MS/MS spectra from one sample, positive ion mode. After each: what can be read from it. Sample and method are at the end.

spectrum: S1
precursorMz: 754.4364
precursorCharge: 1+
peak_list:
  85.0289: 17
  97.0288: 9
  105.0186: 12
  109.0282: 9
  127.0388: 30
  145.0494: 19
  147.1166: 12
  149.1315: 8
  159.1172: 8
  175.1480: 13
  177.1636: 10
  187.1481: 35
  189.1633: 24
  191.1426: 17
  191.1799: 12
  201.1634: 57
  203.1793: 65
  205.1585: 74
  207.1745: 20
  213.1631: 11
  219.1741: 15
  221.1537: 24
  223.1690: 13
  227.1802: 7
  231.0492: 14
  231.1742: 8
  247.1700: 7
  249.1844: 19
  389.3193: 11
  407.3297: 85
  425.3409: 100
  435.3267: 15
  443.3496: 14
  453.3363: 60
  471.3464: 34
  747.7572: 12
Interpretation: C39H64NO13+; most likely C39H60O13 as [M+NH4]+. No structure assigned. Class: Prenol lipids. Confidence 0.98. Retention 6.3 min.

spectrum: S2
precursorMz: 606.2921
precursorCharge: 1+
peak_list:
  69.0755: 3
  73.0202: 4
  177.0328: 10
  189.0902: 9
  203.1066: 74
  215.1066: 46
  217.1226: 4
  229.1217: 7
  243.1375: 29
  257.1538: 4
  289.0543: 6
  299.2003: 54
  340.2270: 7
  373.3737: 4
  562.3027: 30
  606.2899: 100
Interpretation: The ion is C31H44NO11+. Another ion of the same compound would help confirm this. Confidence 0.93. Retention 6.3 min.

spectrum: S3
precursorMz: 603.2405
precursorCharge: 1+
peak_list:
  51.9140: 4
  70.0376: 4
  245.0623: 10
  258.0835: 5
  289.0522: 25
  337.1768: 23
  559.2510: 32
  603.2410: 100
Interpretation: C29H40NaO12+; most likely C29H40O12 as [M+Na]+. No structure assigned. Class: Prenol lipids. Confidence 0.98. Retention 6.3 min.

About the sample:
Organism: Thymus praecox
Instrument: Orbitrap Fusion
Study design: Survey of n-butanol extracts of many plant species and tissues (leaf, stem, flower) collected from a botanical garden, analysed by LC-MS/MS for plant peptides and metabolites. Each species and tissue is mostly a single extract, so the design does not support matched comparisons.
Material: stem
Setting: botanical garden, adult live plants
Data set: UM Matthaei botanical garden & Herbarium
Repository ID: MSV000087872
